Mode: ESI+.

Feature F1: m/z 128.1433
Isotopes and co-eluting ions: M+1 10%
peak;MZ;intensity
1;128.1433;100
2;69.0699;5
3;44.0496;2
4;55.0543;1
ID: Peaks explained: 69.0699 C5H9+, 44.0496 C2H6N+. Composition C8H18N+; not identified further. Confidence 1.00. Eluted at 5.8 min. CE 30.

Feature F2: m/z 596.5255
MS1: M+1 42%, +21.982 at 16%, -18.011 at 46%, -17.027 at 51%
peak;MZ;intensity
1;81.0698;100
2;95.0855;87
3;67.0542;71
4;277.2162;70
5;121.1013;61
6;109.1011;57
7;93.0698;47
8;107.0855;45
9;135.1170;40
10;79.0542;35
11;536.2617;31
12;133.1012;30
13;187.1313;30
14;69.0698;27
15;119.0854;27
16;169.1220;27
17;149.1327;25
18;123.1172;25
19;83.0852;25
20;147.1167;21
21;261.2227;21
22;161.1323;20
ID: C36H70NO5+ fits the precursor and fragments; [M+NH4]+ of C36H66O5. Structure not assigned. Eluted at 5.9 min. CE 30.

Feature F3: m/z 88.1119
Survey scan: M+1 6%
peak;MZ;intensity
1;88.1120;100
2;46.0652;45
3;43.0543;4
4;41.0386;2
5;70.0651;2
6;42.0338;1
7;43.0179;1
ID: Tentative composition C5H14N+. Confidence 0.89. Eluted at 5.9 min. CE 30.

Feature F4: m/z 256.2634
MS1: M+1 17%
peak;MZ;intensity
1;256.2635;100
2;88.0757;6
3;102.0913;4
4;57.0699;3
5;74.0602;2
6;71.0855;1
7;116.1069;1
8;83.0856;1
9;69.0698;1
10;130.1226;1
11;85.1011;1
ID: Assigned ions: 102.0913 C5H12NO+, 88.0757 C4H10NO+, 57.0699 C4H9+. Palmitamide, C16H33NO, [M+H]+, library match (level 2). SMILES CCCCCCCCCCCCCCCC(N)=O Lipid shorthand: FA 16:0 amide. Branching and double-bond position are not determined by this spectrum. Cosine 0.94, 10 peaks. Eluted at 5.9 min. CE 30.

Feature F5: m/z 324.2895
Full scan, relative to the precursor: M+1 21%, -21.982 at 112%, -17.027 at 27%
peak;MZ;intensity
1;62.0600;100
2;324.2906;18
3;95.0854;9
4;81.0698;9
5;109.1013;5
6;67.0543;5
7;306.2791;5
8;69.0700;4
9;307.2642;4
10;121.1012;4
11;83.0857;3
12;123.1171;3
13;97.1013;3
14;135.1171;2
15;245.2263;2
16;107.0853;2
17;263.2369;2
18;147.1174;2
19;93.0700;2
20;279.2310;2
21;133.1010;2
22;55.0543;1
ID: [M+H]+ of NAE 18:2, C20H37NO2. Confidence 0.98. Eluted at 5.9 min. CE 30.

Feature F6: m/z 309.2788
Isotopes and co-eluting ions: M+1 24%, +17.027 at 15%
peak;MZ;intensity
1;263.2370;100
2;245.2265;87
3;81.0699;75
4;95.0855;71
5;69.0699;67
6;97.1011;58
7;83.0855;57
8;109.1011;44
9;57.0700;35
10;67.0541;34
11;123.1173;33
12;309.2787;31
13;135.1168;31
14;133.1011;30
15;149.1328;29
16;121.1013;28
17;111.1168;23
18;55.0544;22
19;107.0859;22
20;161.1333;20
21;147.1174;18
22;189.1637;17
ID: Fragments: 263.2370 C18H31O+, 245.2265 C18H29+, 97.1011 C7H13+, 95.0855 C7H11+, 83.0855 C6H11+, 81.0699 C6H9+. Tentative: FA 18:2 ethyl ester (C20H36O2, [M+H]+). The chain is known only by its carbons and double bonds. Eluted at 5.9 min. CE 30.

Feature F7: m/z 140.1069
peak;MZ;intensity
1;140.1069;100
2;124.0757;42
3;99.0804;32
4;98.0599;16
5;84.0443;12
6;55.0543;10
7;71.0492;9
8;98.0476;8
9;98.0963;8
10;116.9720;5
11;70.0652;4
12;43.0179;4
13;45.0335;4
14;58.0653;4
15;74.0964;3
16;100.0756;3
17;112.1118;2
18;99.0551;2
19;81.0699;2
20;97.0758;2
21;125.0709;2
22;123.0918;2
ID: Composition C8H14NO+; not identified further. Confidence 0.96. Eluted at 5.9 min. CE 30.

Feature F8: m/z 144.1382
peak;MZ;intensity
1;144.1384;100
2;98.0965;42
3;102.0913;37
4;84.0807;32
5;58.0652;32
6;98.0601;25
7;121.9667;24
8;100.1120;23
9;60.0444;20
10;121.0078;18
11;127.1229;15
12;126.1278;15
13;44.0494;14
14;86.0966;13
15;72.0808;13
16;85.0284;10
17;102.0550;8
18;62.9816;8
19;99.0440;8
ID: Composition C8H18NO+; not identified further. Confidence 0.97. Eluted at 5.9 min. CE 30.

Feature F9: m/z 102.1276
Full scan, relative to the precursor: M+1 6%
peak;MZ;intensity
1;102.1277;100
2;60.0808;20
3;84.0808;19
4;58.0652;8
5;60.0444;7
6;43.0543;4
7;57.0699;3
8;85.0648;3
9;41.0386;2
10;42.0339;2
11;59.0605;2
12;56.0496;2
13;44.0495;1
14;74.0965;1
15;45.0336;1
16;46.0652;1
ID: Composition C6H16N+; not identified further. Likely class: Organonitrogen compounds. Confidence 1.00. Eluted at 5.9 min. CE 30.

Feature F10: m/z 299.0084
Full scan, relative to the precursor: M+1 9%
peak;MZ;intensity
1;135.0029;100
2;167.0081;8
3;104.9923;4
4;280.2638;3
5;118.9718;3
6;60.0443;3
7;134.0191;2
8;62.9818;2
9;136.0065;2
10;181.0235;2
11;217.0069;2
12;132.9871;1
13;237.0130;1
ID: Unassigned. Eluted at 5.9 min. CE 30.

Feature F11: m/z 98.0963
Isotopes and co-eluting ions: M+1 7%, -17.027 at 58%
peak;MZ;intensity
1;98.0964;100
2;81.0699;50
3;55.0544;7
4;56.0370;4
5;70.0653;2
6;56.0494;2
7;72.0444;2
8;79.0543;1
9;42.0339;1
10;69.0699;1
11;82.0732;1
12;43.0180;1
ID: Tentative composition C6H12N+. Possibly formed in the source. Confidence 0.81. Eluted at 5.9 min. CE 30.

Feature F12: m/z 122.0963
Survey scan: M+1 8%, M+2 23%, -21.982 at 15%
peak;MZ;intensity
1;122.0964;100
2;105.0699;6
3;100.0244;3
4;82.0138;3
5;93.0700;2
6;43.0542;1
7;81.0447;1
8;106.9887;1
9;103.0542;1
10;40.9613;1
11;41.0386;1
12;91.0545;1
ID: Composition C8H12N+; not identified further. Confidence 1.00. Eluted at 6.0 min. CE 30.

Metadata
Organism or sample type: Medicago sativa (alfalfa silage)
Instrument: Thermo Orbitrap Exploris 120
Study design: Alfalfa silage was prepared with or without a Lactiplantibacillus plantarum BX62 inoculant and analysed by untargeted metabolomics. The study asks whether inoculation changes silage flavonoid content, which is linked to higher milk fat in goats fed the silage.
Material: alfalfa silage
Treatment: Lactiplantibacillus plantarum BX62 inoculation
Method: positive mode
Sample metadata: factor: BX62 inoculation; chromatography: Reversed phase; Phenomenex Kinetex HILIC (50 x 2.1 mm, 2.6 μm)
Data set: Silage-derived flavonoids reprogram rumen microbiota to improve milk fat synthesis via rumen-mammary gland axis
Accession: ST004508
